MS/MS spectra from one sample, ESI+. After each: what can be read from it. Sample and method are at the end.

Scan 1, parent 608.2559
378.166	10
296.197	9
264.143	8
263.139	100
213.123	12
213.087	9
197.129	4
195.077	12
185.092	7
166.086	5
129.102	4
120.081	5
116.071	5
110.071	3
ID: Ion C27H38N5O11+, likely [M+H]+ of C27H37N5O11; structure open. Class: Polypeptides. Confidence 0.98. Elutes at 151 s.
Peak assignments: 116.071 C5H10NO2+ | 166.086 C9H12NO2+ | 185.092 C8H13N2O3+ | 195.077 C9H11N2O3+ | 197.129 C10H17N2O2+ | 213.087 C9H13N2O4+ | 213.123 C10H17N2O3+ | 263.139 C14H19N2O3+ | 296.197 C15H26N3O3+ | 378.166 C18H24N3O6+
Ranked candidates for C27H37N5O11 [M+H]+: CC(O)C(NC(=O)C(N)CCC(=O)O)C(=O)NC(CC(=O)O)C(=O)N1CCCC1C(=O)NC(Cc1ccccc1)C(=O)O (in silico), p=14% | none of these, p=86%

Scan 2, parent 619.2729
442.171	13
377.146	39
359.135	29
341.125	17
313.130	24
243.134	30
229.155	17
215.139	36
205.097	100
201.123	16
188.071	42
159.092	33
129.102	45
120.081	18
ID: Ion C28H39N6O10+, likely [M+H]+ of C28H38N6O10; structure open. Class: Polypeptides. Confidence 0.99. Elutes at 153 s.
Peak assignments: 129.102 C6H13N2O+ | 159.092 C10H11N2+ | 188.071 C11H10NO2+ | 201.123 C9H17N2O3+ | 205.097 C11H13N2O2+ | 215.139 C10H19N2O3+ | 229.155 C11H21N2O3+ | 341.125 C17H17N4O4+

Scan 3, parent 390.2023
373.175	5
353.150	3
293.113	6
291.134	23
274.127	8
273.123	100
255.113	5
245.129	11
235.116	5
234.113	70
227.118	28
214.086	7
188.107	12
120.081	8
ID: The ion is C20H28N3O5+. Confidence 0.98. Elutes at 157 s.
Peak assignments: 188.107 C12H14NO+ | 214.086 C13H12NO2+ | 227.118 C14H15N2O+ | 234.113 C13H16NO3+ | 245.129 C14H17N2O2+ | 255.113 C15H15N2O2+ | 273.123 C15H17N2O3+ | 291.134 C15H19N2O4+ (loss of C5H9NO) | 293.113 C14H17N2O5+ (loss of C6H11N) | 373.175 C20H25N2O5+ (loss of NH3)

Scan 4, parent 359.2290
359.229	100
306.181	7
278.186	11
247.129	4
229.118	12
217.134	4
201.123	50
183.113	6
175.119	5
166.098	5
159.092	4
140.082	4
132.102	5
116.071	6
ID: Ion C16H31N4O5+, likely [M+H]+ of C16H30N4O5; structure open. Confidence 0.95. Elutes at 157 s.
Peak assignments: 116.071 C5H10NO2+ | 132.102 C6H14NO2+ | 140.082 C6H10N3O+ | 159.092 C10H11N2+ | 166.098 C8H12N3O+ | 175.119 C6H15N4O2+ | 183.113 C9H15N2O2+ | 201.123 C9H17N2O3+ | 217.134 C13H17N2O+ | 229.118 C10H17N2O4+ | 247.129 C10H19N2O5+ | 278.186 C15H24N3O2+ (loss of CH7NO3) | 306.181 C16H24N3O3+ (loss of 2 H2O + NH3) | 359.229 C16H31N4O5+ precursor

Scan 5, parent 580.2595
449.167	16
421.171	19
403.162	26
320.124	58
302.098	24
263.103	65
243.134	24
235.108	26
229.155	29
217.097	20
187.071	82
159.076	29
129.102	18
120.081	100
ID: Ion C26H38N5O10+, likely [M+H]+ of C26H37N5O10; structure open. Class: Polypeptides. Confidence 0.91. Elutes at 157 s.
Peak assignments: 129.102 C6H13N2O+ | 159.076 C6H11N2O3+ | 187.071 C7H11N2O4+ | 217.097 C12H13N2O2+ | 229.155 C11H21N2O3+ | 235.108 C12H15N2O3+ | 243.134 C11H19N2O4+ | 263.103 C13H15N2O4+ | 302.098 C11H16N3O7+ | 320.124 C15H18N3O5+ | 421.171 C19H25N4O7+ | 449.167 C20H25N4O8+

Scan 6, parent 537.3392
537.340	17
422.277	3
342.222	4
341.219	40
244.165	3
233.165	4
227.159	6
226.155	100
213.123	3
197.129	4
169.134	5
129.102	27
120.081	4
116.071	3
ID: Ion C26H45N6O6+, likely [M+H]+ of C26H44N6O6; structure open. Class: Polypeptides. Confidence 1.00. Elutes at 159 s.
Peak assignments: 129.102 C6H13N2O+ | 169.134 C9H17N2O+ | 226.155 C11H20N3O2+ | 341.219 C16H29N4O4+ | 537.340 C26H45N6O6+ precursor
Ranked candidates for C26H44N6O6 [M+H]+: CC(C)C(NC(=O)C1CCCN1)C(=O)N1CCCC1C(=O)NC(CCCCN)C(=O)N1CCCC1C(=O)O (in silico), p=17% | none of these, p=83%

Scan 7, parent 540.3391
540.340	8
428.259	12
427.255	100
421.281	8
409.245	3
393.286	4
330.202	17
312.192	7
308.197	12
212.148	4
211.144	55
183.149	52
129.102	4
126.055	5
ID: Ion C26H46N5O7+, likely [M+H]+ of C26H45N5O7; structure open. Class: Polypeptides. Confidence 0.97. Elutes at 160 s.
Peak assignments: 126.055 C6H8NO2+ | 129.102 C6H13N2O+ | 183.149 C10H19N2O+ | 211.144 C11H19N2O2+ | 308.197 C16H26N3O3+ | 312.192 C15H26N3O4+ | 330.202 C15H28N3O5+ | 421.281 C22H37N4O4+ | 427.255 C20H35N4O6+ | 540.340 C26H46N5O7+ precursor
Ranked candidates for C26H45N5O7 [M+H]+: CCC(C)C(N)C(=O)N1CCCC1C(=O)N1CCCC1C(=O)NC(CC(C)C)C(=O)NC(C(=O)O)C(C)O, p=46% | CCC(C)C(N)C(=O)N1CCCC1C(=O)N1CCCC1C(=O)NC(C(=O)NC(C(=O)O)C(C)O)C(C)CC (in silico), p=4% | CC(C)CC(N)C(=O)N1CCCC1C(=O)N1CCCC1C(=O)NC(CC(C)C)C(=O)NC(C(=O)O)C(C)O (in silico), p=3% | none of these, p=47%

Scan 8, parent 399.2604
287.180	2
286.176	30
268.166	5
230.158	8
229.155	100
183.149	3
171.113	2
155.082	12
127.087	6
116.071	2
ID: Ion C19H35N4O5+, likely [M+H]+ of C19H34N4O5; structure open. Class: Polypeptides. Confidence 0.94. Elutes at 160 s.
Peak assignments: 127.087 C6H11N2O+ | 155.082 C7H11N2O2+ | 229.155 C11H21N2O3+ | 268.166 C13H22N3O3+ | 286.176 C13H24N3O4+
Ranked candidates for C19H34N4O5 [M+H]+: CC(C)CC(N)C(=O)NCC(=O)N1CCCC1C(=O)NC(CC(C)C)C(=O)O (in silico), p=4% | CCC(C)C(NC(=O)C1CCCN1C(=O)CNC(=O)C(N)CC(C)C)C(=O)O (in silico), p=3% | CCC(C)C(N)C(=O)NCC(=O)N1CCCC1C(=O)NC(CC(C)C)C(=O)O (in silico), p=3% | none of these, p=90%

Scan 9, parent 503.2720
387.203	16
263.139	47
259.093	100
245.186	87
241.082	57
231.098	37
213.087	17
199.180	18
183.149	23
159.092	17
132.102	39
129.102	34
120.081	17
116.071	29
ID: Ion C22H39N4O9+, likely [M+H]+ of C22H38N4O9; structure open. Confidence 0.96. Elutes at 162 s.
Peak assignments: 116.071 C5H10NO2+ | 129.102 C6H13N2O+ | 132.102 C6H14NO2+ | 159.092 C10H11N2+ | 183.149 C10H19N2O+ | 199.180 C11H23N2O+ | 213.087 C9H13N2O4+ | 231.098 C9H15N2O5+ | 241.082 C10H13N2O5+ | 245.186 C12H25N2O3+ | 259.093 C10H15N2O6+ | 263.139 C14H19N2O3+

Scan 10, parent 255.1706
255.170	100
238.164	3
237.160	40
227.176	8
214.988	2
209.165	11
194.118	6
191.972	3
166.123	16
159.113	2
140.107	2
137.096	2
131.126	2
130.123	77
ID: Ion C13H23N2O3+, likely [M+H]+ of C13H22N2O3; structure open. Class: Carboxylic acids and derivatives. Confidence 0.76. Elutes at 166 s.
Peak assignments: 130.123 C7H16NO+ | 166.123 C10H16NO+ (loss of C3H7NO2) | 194.118 C11H16NO2+ (loss of C2H7NO) | 209.165 C12H21N2O+ (loss of CH2O2) | 227.176 C12H23N2O2+ (loss of CO) | 237.160 C13H21N2O2+ (loss of H2O) | 255.170 C13H23N2O3+ precursor

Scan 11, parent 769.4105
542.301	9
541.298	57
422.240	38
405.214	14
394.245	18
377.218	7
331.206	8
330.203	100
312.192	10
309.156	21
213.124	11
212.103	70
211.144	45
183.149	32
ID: Ion C34H57N8O12+, likely [M+H]+ of C34H56N8O12; structure open. Confidence 0.95. Elutes at 168 s.
Peak assignments: 183.149 C10H19N2O+ | 211.144 C11H19N2O2+ | 212.103 C9H14N3O3+ | 213.124 C10H17N2O3+

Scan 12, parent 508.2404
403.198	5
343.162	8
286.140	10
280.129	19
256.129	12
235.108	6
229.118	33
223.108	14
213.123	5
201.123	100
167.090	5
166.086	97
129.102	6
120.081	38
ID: Ion C23H34N5O8+, likely [M+H]+ of C23H33N5O8; structure open. Class: Polypeptides. Confidence 0.99. Elutes at 168 s.
Peak assignments: 129.102 C6H13N2O+ | 166.086 C9H12NO2+ | 201.123 C9H17N2O3+ | 213.123 C10H17N2O3+ | 223.108 C11H15N2O3+ | 229.118 C10H17N2O4+ | 235.108 C12H15N2O3+ | 256.129 C11H18N3O4+ | 280.129 C13H18N3O4+ | 286.140 C12H20N3O5+ | 343.162 C14H23N4O6+ | 403.198 C20H27N4O5+
Ranked candidates for C23H33N5O8 [M+H]+: CC(C)CC(NC(=O)C(N)CC(=O)O)C(=O)NCC(=O)NCC(=O)NC(Cc1ccccc1)C(=O)O (in silico), p=7% | CCC(C)C(NC(=O)C(N)CC(=O)O)C(=O)NCC(=O)NCC(=O)NC(Cc1ccccc1)C(=O)O (in silico), p=3% | none of these, p=90%

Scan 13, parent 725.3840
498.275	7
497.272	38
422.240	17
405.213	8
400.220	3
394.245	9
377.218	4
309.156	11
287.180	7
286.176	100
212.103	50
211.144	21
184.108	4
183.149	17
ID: Ion C32H53N8O11+, likely [M+H]+ of C32H52N8O11; structure open. Class: Polypeptides. Confidence 0.95. Elutes at 170 s.
Peak assignments: 183.149 C10H19N2O+ | 211.144 C11H19N2O2+ | 212.103 C9H14N3O3+

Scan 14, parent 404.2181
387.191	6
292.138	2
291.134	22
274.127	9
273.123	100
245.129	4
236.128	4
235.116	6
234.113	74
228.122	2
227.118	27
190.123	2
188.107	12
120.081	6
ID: The ion is C21H30N3O5+. Class: Carboxylic acids and derivatives. Confidence 0.99. Elutes at 176 s.
Peak assignments: 188.107 C12H14NO+ | 227.118 C14H15N2O+ | 234.113 C13H16NO3+ | 273.123 C15H17N2O3+ | 291.134 C15H19N2O4+ | 387.191 C21H27N2O5+ (loss of NH3)

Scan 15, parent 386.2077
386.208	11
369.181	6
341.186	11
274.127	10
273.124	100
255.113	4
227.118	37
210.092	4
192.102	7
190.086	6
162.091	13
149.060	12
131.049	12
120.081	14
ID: The ion is C21H28N3O4+. Confidence 0.99. Elutes at 177 s.
Peak assignments: 131.049 C9H7O+ | 149.060 C9H9O2+ | 162.091 C10H12NO+ | 190.086 C11H12NO2+ | 192.102 C11H14NO2+ | 210.092 C14H12NO+ | 227.118 C14H15N2O+ | 273.124 C15H17N2O3+ | 341.186 C20H25N2O3+ (loss of CH3NO) | 369.181 C21H25N2O4+ (loss of NH3) | 386.208 C21H28N3O4+ precursor

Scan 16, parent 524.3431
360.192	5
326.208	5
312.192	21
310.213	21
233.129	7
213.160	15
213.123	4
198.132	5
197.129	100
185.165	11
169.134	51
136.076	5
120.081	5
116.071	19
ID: Ion C26H46N5O6+, likely [M+H]+ of C26H45N5O6; structure open. Class: Polypeptides. Confidence 0.97. Elutes at 177 s.
Peak assignments: 116.071 C5H10NO2+ | 136.076 C8H10NO+ | 169.134 C9H17N2O+ | 185.165 C10H21N2O+ | 197.129 C10H17N2O2+ | 213.123 C10H17N2O3+ | 213.160 C11H21N2O2+ | 233.129 C13H17N2O2+ | 310.213 C16H28N3O3+ | 312.192 C15H26N3O4+ | 326.208 C16H28N3O4+
Ranked candidates for C26H45N5O6 [M+H]+: CC(C)CC(NC(=O)C(N)C(C)C)C(=O)N1CCCC1C(=O)NC(C(=O)N1CCCC1C(=O)O)C(C)C, p=45% | CCC(C)C(NC(=O)C(N)C(C)C)C(=O)N1CCCC1C(=O)NC(C(=O)N1CCCC1C(=O)O)C(C)C (in silico), p=5% | none of these, p=50%

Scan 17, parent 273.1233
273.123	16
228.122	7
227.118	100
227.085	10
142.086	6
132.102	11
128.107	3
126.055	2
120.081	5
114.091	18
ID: The ion is C15H17N2O3+. Class: Carboxylic acids and derivatives. Confidence 0.98. Elutes at 177 s.
Peak assignments: 114.091 C6H12NO+ | 142.086 C7H12NO2+ | 227.118 C14H15N2O+ (loss of CH2O2) | 273.123 C15H17N2O3+ precursor

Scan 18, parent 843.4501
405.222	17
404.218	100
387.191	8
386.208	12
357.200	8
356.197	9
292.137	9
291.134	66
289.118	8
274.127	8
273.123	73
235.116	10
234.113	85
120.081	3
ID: No annotation. Elutes at 178 s.

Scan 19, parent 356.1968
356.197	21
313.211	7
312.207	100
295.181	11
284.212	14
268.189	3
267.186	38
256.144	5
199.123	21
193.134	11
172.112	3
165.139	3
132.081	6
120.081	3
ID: The ion is C20H26N3O3+. Confidence 0.95. Elutes at 179 s.
Peak assignments: 132.081 C9H10N+ | 193.134 C11H17N2O+ | 199.123 C13H15N2+ | 256.144 C15H18N3O+ | 267.186 C18H23N2+ (loss of C2H3NO3) | 284.212 C18H26N3+ (loss of C2O3) | 295.181 C19H23N2O+ (loss of CH3NO2) | 312.207 C19H26N3O+ (loss of CO2) | 356.197 C20H26N3O3+ precursor

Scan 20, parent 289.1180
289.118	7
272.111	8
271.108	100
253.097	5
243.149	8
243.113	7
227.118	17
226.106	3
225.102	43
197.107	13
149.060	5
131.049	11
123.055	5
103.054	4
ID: The ion is C15H17N2O4+. Class: Carboxylic acids and derivatives. Confidence 1.00. Elutes at 179 s.
Peak assignments: 103.054 C8H7+ | 123.055 C6H7N2O+ | 131.049 C9H7O+ | 149.060 C9H9O2+ | 197.107 C13H13N2+ (loss of C2H4O4) | 225.102 C14H13N2O+ (loss of CH2O2 + H2O) | 227.118 C14H15N2O+ (loss of CH2O3) | 243.113 C14H15N2O2+ (loss of CH2O2) | 253.097 C15H13N2O2+ (loss of 2 H2O) | 271.108 C15H15N2O3+ (loss of H2O) | 289.118 C15H17N2O4+ precursor

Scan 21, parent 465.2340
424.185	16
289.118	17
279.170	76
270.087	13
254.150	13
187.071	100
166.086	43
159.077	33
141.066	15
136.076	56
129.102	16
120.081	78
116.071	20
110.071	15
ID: Ion C22H33N4O7+, likely [M+H]+ of C22H32N4O7; structure open. Confidence 0.98. Elutes at 180 s.
Peak assignments: 110.071 C5H8N3+ | 116.071 C5H10NO2+ | 129.102 C6H13N2O+ | 136.076 C8H10NO+ | 141.066 C6H9N2O2+ | 159.077 C6H11N2O3+ | 166.086 C9H12NO2+ | 187.071 C7H11N2O4+ | 254.150 C12H20N3O3+ | 270.087 C16H14O4+• | 279.170 C15H23N2O3+ | 289.118 C15H17N2O4+
Ranked candidates for C22H32N4O7 [M+H]+: CC(C)CC(NC(=O)C(CCC(=O)O)NC(=O)CN)C(=O)NC(Cc1ccccc1)C(=O)O (in silico), p=7% | CC(C)CC(NC(=O)CNC(=O)C(N)CCC(=O)O)C(=O)NC(Cc1ccccc1)C(=O)O (in silico), p=5% | none of these, p=88%

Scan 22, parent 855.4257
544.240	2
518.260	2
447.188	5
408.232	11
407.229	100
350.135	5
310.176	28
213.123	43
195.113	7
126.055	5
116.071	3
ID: Unknown. Elutes at 180 s.

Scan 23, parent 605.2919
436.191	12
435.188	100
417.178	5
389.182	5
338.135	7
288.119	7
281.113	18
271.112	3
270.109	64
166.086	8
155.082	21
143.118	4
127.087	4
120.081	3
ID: Ion C28H41N6O9+, likely [M+H]+ of C28H40N6O9; structure open. Confidence 0.99. Elutes at 181 s.
Peak assignments: 155.082 C7H11N2O2+ | 166.086 C9H12NO2+ | 270.109 C11H16N3O5+ | 288.119 C11H18N3O6+ | 338.135 C15H20N3O6+ | 417.178 C20H25N4O6+ | 435.188 C20H27N4O7+

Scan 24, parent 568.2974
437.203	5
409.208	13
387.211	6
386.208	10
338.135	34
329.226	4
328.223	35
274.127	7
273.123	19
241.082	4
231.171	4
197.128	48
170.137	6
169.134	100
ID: Ion C26H42N5O9+, likely [M+H]+ of C26H41N5O9; structure open. Class: Polypeptides. Confidence 0.95. Elutes at 182 s.
Peak assignments: 169.134 C9H17N2O+ | 197.128 C10H17N2O2+ | 273.123 C15H17N2O3+ | 328.223 C16H30N3O4+ | 338.135 C15H20N3O6+ | 386.208 C21H28N3O4+ | 409.208 C19H29N4O6+ | 437.203 C20H29N4O7+
Ranked candidates for C26H41N5O9 [M+H]+: CC(C)CC(NC(=O)C(NC(=O)C1CCCN1C(=O)C(CCC(=O)O)NC(=O)C1CCC(=O)N1)C(C)C)C(=O)O (in silico), p=8% | CCC(C)C(NC(=O)C(NC(=O)C1CCCN1C(=O)C(CCC(=O)O)NC(=O)C1CCC(=O)N1)C(C)C)C(=O)O (in silico), p=3% | none of these, p=89%

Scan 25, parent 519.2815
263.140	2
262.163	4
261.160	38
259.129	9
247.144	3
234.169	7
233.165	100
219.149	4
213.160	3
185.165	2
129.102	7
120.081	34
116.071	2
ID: The ion is C26H39N4O7+. Confidence 0.94. Elutes at 190 s.
Peak assignments: 129.102 C6H13N2O+ | 233.165 C14H21N2O+ | 259.129 C11H19N2O5+ | 261.160 C15H21N2O2+

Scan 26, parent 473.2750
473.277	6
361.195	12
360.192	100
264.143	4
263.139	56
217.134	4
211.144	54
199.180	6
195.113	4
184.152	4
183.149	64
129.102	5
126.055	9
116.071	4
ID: Ion C25H37N4O5+, likely [M+H]+ of C25H36N4O5; structure open. Confidence 0.96. Elutes at 193 s.
Peak assignments: 116.071 C5H10NO2+ | 126.055 C6H8NO2+ | 129.102 C6H13N2O+ | 183.149 C10H19N2O+ | 195.113 C10H15N2O2+ | 199.180 C11H23N2O+ | 211.144 C11H19N2O2+ | 217.134 C13H17N2O+ | 263.139 C14H19N2O3+ | 360.192 C19H26N3O4+ | 473.277 C25H37N4O5+ precursor
Ranked candidates for C25H36N4O5 [M+H]+: CCC(C)C(N)C(=O)N1CCCC1C(=O)N1CCCC1C(=O)NC(Cc1ccccc1)C(=O)O (in silico), p=6% | CC(C)CC(N)C(=O)N1CCCC1C(=O)N1CCCC1C(=O)NC(Cc1ccccc1)C(=O)O (in silico), p=5% | none of these, p=89%

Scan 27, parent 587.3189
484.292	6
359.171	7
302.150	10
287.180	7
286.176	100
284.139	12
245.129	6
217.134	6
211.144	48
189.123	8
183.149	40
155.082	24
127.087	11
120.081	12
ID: Ion C29H43N6O7+, likely [M+H]+ of C29H42N6O7; structure open. Class: Polypeptides. Confidence 0.97. Elutes at 194 s.
Peak assignments: 127.087 C6H11N2O+ | 155.082 C7H11N2O2+ | 183.149 C10H19N2O+ | 189.123 C8H17N2O3+ | 211.144 C11H19N2O2+ | 217.134 C13H17N2O+ | 245.129 C14H17N2O2+ | 284.139 C16H18N3O2+ | 286.176 C13H24N3O4+ | 302.150 C16H20N3O3+ | 359.171 C18H23N4O4+ | 484.292 C26H38N5O4+
Ranked candidates for C29H42N6O7 [M+H]+: CC(C)CC(NC(=O)C1CCCN1C(=O)C(Cc1ccccc1)NC(=O)C1CCCN1C(=O)CN)C(=O)NCC(=O)O (in silico), p=13% | CCC(C)C(NC(=O)C1CCCN1C(=O)C(Cc1ccccc1)NC(=O)C1CCCN1C(=O)CN)C(=O)NCC(=O)O (in silico), p=6% | none of these, p=81%

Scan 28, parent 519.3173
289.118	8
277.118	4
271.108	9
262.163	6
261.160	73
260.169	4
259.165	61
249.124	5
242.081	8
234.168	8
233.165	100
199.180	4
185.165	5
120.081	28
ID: Ion C27H43N4O6+, likely [M+H]+ of C27H42N4O6; structure open. Confidence 0.96. Elutes at 211 s.
Peak assignments: 185.165 C10H21N2O+ | 199.180 C11H23N2O+ | 233.165 C14H21N2O+ | 242.081 C14H12NO3+ | 249.124 C13H17N2O3+ | 259.165 C12H23N2O4+ | 261.160 C15H21N2O2+ | 271.108 C15H15N2O3+ | 277.118 C14H17N2O4+ | 289.118 C15H17N2O4+

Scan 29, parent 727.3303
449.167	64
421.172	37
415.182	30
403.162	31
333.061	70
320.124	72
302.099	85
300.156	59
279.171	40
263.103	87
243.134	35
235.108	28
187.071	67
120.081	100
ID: Ion C35H47N6O11+, likely [M+H]+ of C35H46N6O11; structure open. Confidence 0.99. Elutes at 217 s.
Peak assignments: 187.071 C7H11N2O4+ | 235.108 C12H15N2O3+ | 279.171 C15H23N2O3+ | 300.156 C13H22N3O5+ | 302.099 C11H16N3O7+ | 320.124 C15H18N3O5+ | 415.182 C17H27N4O8+ | 449.167 C20H25N4O8+

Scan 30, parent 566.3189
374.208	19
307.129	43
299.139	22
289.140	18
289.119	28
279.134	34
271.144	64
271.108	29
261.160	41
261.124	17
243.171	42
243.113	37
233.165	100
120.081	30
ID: Ion C27H44N5O8+, likely [M+NH4]+ of C27H40N4O8; structure open. Confidence 0.99. Elutes at 230 s.
Peak assignments: 233.165 C14H21N2O+ | 243.113 C14H15N2O2+ | 243.171 C12H23N2O3+ | 261.124 C14H17N2O3+ | 261.160 C15H21N2O2+ | 271.108 C15H15N2O3+ | 271.144 C16H19N2O2+ | 279.134 C14H19N2O4+ | 289.119 C15H17N2O4+ | 289.140 C12H21N2O6+ | 299.139 C17H19N2O3+ | 307.129 C15H19N2O5+ | 374.208 C20H28N3O4+

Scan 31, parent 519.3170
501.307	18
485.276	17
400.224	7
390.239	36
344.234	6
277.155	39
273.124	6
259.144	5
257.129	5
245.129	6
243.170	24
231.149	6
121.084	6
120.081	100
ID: Ion C27H43N4O6+, likely [M+H]+ of C27H42N4O6; structure open. Confidence 0.99. Elutes at 232 s.
Peak assignments: 231.149 C14H19N2O+ | 243.170 C12H23N2O3+ | 245.129 C14H17N2O2+ | 257.129 C15H17N2O2+ | 259.144 C15H19N2O2+ | 273.124 C15H17N2O3+ | 277.155 C15H21N2O3+ | 344.234 C20H30N3O2+ | 390.239 C21H32N3O4+ | 400.224 C22H30N3O4+ | 485.276 C26H37N4O5+ (loss of CH6O) | 501.307 C27H41N4O5+ (loss of H2O)

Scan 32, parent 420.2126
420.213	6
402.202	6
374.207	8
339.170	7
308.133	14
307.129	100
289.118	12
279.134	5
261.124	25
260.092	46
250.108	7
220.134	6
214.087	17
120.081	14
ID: Ion formula probably C21H30N3O6+. Confidence 0.89. Elutes at 237 s.
Peak assignments: 214.087 C13H12NO2+ | 220.134 C13H18NO2+ | 250.108 C13H16NO4+ | 260.092 C14H14NO4+ | 261.124 C14H17N2O3+ | 279.134 C14H19N2O4+ | 289.118 C15H17N2O4+ | 307.129 C15H19N2O5+ | 339.170 C20H23N2O3+ (loss of CH7NO3) | 374.207 C20H28N3O4+ (loss of CH2O2) | 402.202 C21H28N3O5+ (loss of H2O) | 420.213 C21H30N3O6+ precursor

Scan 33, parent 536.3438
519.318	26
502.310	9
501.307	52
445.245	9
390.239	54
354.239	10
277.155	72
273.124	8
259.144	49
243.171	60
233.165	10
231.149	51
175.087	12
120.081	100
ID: Ion C27H46N5O6+, likely [M+NH4]+ of C27H42N4O6; structure open. Confidence 0.99. Elutes at 238 s.
Peak assignments: 175.087 C10H11N2O+ | 231.149 C14H19N2O+ | 233.165 C14H21N2O+ | 243.171 C12H23N2O3+ | 259.144 C15H19N2O2+ | 273.124 C15H17N2O3+ | 277.155 C15H21N2O3+ | 354.239 C18H32N3O4+ | 390.239 C21H32N3O4+ | 501.307 C27H41N4O5+ (loss of H2O + NH3) | 519.318 C27H43N4O6+ (loss of NH3)

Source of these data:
Organism or sample type: Streptomyces sp.
Mass spectrometer: Q Exactive
Sample: material: culture extract; extract: methanol; method: C18 reversed phase, positive mode DDA, Q Exactive; time: 14 days; medium: ISP-2 agar
Study: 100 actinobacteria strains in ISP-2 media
